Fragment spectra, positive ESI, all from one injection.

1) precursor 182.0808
x = 95.050 | i = 5; x = 119.049 | i = 22 | id = C8H7O+ (CH5NO2 lost); x = 123.044 | i = 50 | id = C7H7O2+ (C2H5NO lost); x = 136.076 | i = 96 | id = C8H10NO+ (CH2O2 lost); x = 137.086 | i = 9; x = 147.044 | i = 12 | id = C9H7O2+ (H2O + NH3 lost); x = 165.054 | i = 100 | id = C9H9O3+ (NH3 lost); x = 182.081 | i = 60 | id = C9H12NO3+ (precursor)
-> [M+H]+ of Tyrosine (C9H11NO3); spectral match. NC(Cc1ccc(O)cc1)C(=O)O. RT 0.5 min.

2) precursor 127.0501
x = 102.950 | i = 5; x = 102.972 | i = 7; x = 110.023 | i = 19 | id = C5H4NO2+ (NH3 lost); x = 127.050 | i = 100 | id = C5H7N2O2+ (precursor)
-> C5H7N2O2+; most likely C5H6N2O2 as [M+H]+. No structure assigned. (p = 0.98). RT 0.5 min.
Chance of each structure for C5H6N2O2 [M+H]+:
  6-methyl-1H-pyrimidine-2,4-dione, Cc1cc(=O)[nH]c(=O)[nH]1 0.34
  5-Methylisoxazole-3-carboxamide, Cc1cc(C(N)=O)no1 0.03
  other 0.63

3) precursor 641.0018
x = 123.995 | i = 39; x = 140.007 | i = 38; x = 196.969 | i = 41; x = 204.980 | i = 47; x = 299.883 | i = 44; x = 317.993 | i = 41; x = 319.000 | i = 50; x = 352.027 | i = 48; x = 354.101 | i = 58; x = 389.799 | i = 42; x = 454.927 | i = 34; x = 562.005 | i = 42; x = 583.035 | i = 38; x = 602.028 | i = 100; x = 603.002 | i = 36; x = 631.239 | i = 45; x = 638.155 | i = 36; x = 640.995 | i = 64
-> Unassigned. RT 1.9 min.

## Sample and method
Species: Homo sapiens
Mass spectrometer: maXis impact HD
Run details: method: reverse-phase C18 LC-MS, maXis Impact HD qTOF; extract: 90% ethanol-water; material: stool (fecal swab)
Dataset: American Gut Phase 1 - Metabolomics
